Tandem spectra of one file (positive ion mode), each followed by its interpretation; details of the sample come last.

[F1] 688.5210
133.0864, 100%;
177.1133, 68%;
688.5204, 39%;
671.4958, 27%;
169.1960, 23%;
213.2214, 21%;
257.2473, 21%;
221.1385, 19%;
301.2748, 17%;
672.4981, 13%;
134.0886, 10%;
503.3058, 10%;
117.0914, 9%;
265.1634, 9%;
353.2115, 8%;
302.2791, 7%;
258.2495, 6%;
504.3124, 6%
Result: C34H74NO12+; most likely C34H70O12 as [M+NH4]+. No structure assigned. RT = 8.3 min.
Fragment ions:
688.5204 = precursor
671.4958 = C34H71O12+
503.3058 = C22H47O12+
353.2115 = C23H29O3+
301.2748 = C18H37O3+
265.1634 = C12H25O6+
257.2473 = C16H33O2+
221.1385 = C10H21O5+
213.2214 = C14H29O+
169.1960 = C12H25+
117.0914 = C6H13O2+
Candidates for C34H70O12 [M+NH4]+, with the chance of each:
48% CCCCCCCCCCCCOCCOCCOCCOCCOCCOCCOCCOCCOCCOCCOCCO
52% something else

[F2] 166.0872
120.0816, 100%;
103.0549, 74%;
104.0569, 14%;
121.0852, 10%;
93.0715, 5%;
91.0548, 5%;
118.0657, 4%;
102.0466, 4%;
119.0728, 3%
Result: [M+H]+ of C9H11NO2: Phenylalanine, NC(Cc1ccccc1)C(=O)O. RT = 0.5 min.
Fragment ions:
120.0816 = C8H10N+ phenylalanine immonium
118.0657 = C8H8N+
103.0549 = C8H7+
93.0715 = C7H9+ (piece *Cc1ccccc1)
91.0548 = C7H7+ benzyl/tropylium
Candidates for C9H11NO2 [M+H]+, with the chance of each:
92% Phenylalanine, NC(Cc1ccccc1)C(=O)O
8% something else

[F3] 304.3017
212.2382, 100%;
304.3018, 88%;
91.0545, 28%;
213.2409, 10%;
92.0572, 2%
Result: [M]+ of C21H38N: Benzododecinium, CCCCCCCCCCCC[N+](C)(C)Cc1ccccc1, or an isomer much like it. Class: Benzene and substituted derivatives. RT = 7.1 min.
Fragment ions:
304.3018 = precursor
212.2382 = C14H30N+
91.0545 = C7H7+
Candidates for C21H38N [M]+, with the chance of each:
97% Benzododecinium, CCCCCCCCCCCC[N+](C)(C)Cc1ccccc1
3% something else

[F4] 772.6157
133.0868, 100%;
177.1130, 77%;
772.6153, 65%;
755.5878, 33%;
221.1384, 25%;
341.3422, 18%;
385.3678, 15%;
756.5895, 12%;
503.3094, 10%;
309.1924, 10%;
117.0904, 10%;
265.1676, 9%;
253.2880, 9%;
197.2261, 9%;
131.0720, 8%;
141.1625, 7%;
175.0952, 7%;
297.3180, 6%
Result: C40H86NO12+; most likely C40H82O12 as [M+NH4]+. No structure assigned. RT = 11.1 min.
Fragment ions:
772.6153 = precursor
755.5878 = C40H83O12+
503.3094 = C22H47O12+
385.3678 = C24H49O3+
341.3422 = C22H45O2+
309.1924 = C14H29O7+
297.3180 = C20H41O+
253.2880 = C18H37+
221.1384 = C10H21O5+
197.2261 = C14H29+
175.0952 = C8H15O4+
141.1625 = C10H21+
131.0720 = C6H11O3+
117.0904 = C6H13O2+
Candidates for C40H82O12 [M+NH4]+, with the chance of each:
45% CCCCCCCCCCCCCCCCCCOCCOCCOCCOCCOCCOCCOCCOCCOCCOCCOCCO
55% something else

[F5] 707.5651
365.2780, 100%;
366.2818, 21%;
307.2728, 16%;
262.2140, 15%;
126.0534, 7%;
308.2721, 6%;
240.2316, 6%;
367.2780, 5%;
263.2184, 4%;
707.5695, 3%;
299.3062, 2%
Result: Ion formula C38H76N4NaO6+; adduct and structure open. RT = 5.9 min.
Fragment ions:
707.5695 = precursor
308.2721 = C18H34N3O+
240.2316 = C15H30NO+

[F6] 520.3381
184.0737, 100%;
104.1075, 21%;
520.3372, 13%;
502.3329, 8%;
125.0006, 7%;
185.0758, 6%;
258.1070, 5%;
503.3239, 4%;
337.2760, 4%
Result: Level 3: LPC 18:2 | C26H50NO7P | [M+H]+. RT = 7.3 min.
Fragment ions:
520.3372 = precursor
502.3329 = C26H49NO6P+
125.0006 = C2H6O4P+
104.1075 = C5H14NO+

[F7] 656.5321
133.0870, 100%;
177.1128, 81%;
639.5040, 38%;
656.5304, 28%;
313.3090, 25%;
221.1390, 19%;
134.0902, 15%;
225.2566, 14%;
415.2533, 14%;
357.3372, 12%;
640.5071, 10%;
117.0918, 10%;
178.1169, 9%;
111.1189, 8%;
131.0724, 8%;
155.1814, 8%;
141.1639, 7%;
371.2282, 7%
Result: C34H74NO10+; most likely C34H70O10 as [M+NH4]+. No structure assigned. Class: Organooxygen compounds. RT = 10.3 min.
Fragment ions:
656.5304 = precursor
639.5040 = C34H71O10+
415.2533 = C18H39O10+
371.2282 = C16H35O9+
357.3372 = C22H45O3+
313.3090 = C20H41O2+
225.2566 = C16H33+
141.1639 = C10H21+
117.0918 = C6H13O2+
Candidates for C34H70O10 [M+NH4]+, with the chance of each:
43% CCCCCCCCCCCCCCCCOCCOCCOCCOCCOCCOCCOCCOCCOCCO
57% something else

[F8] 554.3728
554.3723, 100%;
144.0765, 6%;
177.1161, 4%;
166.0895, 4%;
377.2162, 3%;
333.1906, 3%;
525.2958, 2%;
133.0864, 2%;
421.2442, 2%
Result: No annotation. RT = 10.9 min

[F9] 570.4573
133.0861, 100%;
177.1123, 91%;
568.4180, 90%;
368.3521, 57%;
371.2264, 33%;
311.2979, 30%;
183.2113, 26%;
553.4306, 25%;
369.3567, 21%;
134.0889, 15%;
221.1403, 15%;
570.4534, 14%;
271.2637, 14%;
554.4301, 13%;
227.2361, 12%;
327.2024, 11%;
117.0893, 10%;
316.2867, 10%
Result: C29H64NO9+; most likely C29H60O9 as [M+NH4]+. No structure assigned. RT = 8.9 min.
Fragment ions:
570.4534 = precursor
554.4301 = C28H60NO9+
553.4306 = C29H61O9+
371.2264 = C16H35O9+
327.2024 = C14H31O8+
311.2979 = C20H39O2+
271.2637 = C17H35O2+
227.2361 = C15H31O+
183.2113 = C13H27+
117.0893 = C6H13O2+
Candidates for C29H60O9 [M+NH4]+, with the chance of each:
24% CCCCCCCCCCCCCOCCOCCOCCOCCOCCOCCOCCOCCO
7% CC(C)CCCCCCCCCCOCCOCCOCCOCCOCCOCCOCCOCCO
69% something else

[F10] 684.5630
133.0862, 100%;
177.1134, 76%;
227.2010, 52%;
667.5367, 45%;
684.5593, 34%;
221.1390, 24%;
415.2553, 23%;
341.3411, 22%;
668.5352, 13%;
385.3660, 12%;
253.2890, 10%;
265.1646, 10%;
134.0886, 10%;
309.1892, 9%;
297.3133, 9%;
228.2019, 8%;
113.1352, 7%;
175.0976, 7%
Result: C36H78NO10+; most likely C36H74O10 as [M+NH4]+. No structure assigned. RT = 11.2 min.
Fragment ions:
684.5593 = precursor
668.5352 = C35H74NO10+
667.5367 = C36H75O10+
415.2553 = C18H39O10+
341.3411 = C22H45O2+
309.1892 = C14H29O7+
297.3133 = C20H41O+
265.1646 = C12H25O6+
253.2890 = C18H37+
227.2010 = C14H27O2+
175.0976 = C8H15O4+
Candidates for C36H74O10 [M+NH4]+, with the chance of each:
50% CCCCCCCCCCCCCCCCCCOCCOCCOCCOCCOCCOCCOCCOCCOCCO
50% something else

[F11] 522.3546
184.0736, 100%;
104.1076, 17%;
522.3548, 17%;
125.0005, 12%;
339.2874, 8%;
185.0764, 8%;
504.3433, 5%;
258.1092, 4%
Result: Lipid: LPC 18:1 (C26H52NO7P, [M+H]+). The chain is known only by its carbons and double bonds. RT = 7.7 min.
Fragment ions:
522.3548 = precursor
504.3433 = C26H51NO6P+
339.2874 = C21H39O3+
258.1092 = C8H21NO6P+
125.0005 = C2H6O4P+
104.1076 = C5H14NO+

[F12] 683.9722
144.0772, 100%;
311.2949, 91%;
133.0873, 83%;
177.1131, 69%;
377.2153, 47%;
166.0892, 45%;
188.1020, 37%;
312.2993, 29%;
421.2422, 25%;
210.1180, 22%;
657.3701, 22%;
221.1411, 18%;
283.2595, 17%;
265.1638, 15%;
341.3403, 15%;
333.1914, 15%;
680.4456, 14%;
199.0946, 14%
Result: Unknown. RT = 10.6 min

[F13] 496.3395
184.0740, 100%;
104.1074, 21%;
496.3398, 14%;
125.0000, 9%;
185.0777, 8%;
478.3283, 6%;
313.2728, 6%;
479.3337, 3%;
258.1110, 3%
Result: Fragments are those of a lysophosphatidylcholine. Mass fits LPC 16:0, C24H50NO7P, as [M+H]+. RT = 7.5 min.
Fragment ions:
496.3398 = precursor
478.3283 = C24H49NO6P+
313.2728 = C19H37O3+
125.0000 = C2H6O4P+
104.1074 = C5H14NO+

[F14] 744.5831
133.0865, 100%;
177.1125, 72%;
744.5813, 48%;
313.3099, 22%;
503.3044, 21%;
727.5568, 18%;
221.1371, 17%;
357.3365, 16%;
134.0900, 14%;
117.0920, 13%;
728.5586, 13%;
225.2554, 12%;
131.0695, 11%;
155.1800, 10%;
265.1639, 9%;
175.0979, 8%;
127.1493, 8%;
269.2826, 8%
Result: C38H82NO12+; most likely C38H78O12 as [M+NH4]+. No structure assigned. RT = 10.2 min.
Fragment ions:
744.5813 = precursor
728.5586 = C37H78NO12+
727.5568 = C38H79O12+
503.3044 = C22H47O12+
357.3365 = C22H45O3+
313.3099 = C20H41O2+
269.2826 = C18H37O+
265.1639 = C12H25O6+
225.2554 = C16H33+
221.1371 = C10H21O5+
175.0979 = C8H15O4+
155.1800 = C11H23+
131.0695 = C6H11O3+
127.1493 = C9H19+
117.0920 = C6H13O2+
Candidates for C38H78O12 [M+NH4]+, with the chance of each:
43% CCCCCCCCCCCCCCCCOCCOCCOCCOCCOCCOCCOCCOCCOCCOCCOCCO
57% something else

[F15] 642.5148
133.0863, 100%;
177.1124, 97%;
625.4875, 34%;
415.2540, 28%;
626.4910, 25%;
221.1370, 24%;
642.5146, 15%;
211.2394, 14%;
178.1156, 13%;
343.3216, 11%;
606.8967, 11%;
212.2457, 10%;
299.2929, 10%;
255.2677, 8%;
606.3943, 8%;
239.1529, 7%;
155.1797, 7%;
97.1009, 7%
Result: C33H72NO10+; most likely C33H68O10 as [M+NH4]+. No structure assigned. Class: Organooxygen compounds. RT = 9.8 min.
Fragment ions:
642.5146 = precursor
625.4875 = C33H69O10+
415.2540 = C18H39O10+
343.3216 = C21H43O3+
299.2929 = C19H39O2+
255.2677 = C17H35O+
221.1370 = C10H21O5+
211.2394 = C15H31+
155.1797 = C11H23+
97.1009 = C7H13+
Candidates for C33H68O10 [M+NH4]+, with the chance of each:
45% CCCCCCCCCCCCCCCOCCOCCOCCOCCOCCOCCOCCOCCOCCO
55% something else

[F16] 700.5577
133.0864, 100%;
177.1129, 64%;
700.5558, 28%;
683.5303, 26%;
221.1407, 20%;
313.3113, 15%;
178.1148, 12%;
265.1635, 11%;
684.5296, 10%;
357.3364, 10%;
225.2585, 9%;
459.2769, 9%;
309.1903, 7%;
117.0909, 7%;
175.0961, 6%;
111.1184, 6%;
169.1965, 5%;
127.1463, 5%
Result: C36H78NO11+; most likely C36H74O11 as [M+NH4]+. No structure assigned. RT = 10.2 min.
Fragment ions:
700.5558 = precursor
684.5296 = C35H74NO11+
683.5303 = C36H75O11+
459.2769 = C20H43O11+
357.3364 = C22H45O3+
313.3113 = C20H41O2+
309.1903 = C14H29O7+
265.1635 = C12H25O6+
225.2585 = C16H33+
175.0961 = C8H15O4+
169.1965 = C12H25+
127.1463 = C9H19+
117.0909 = C6H13O2+
111.1184 = C8H15+
Candidates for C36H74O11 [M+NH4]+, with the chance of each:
44% CCCCCCCCCCCCCCCCOCCOCCOCCOCCOCCOCCOCCOCCOCCOCCO
56% something else

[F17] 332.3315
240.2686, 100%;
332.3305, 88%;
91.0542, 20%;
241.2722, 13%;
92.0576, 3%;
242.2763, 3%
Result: [M]+ of C23H42N: Benzyl-dimethyl-tetradecylammonium, CCCCCCCCCCCCCC[N+](C)(C)Cc1ccccc1, or an isomer much like it. Class: Benzene and substituted derivatives. RT = 7.9 min.
Fragment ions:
332.3305 = precursor
240.2686 = C16H34N+
91.0542 = C7H7+
Candidates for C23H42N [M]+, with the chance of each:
97% Benzyl-dimethyl-tetradecylammonium, CCCCCCCCCCCCCC[N+](C)(C)Cc1ccccc1
3% something else

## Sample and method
Organism listed for the study: Homo sapiens
Mass spectrometer: maXis
Health: no asthma
Material: child mattress dust
Dataset: Mattress Dust
Tags: asthma
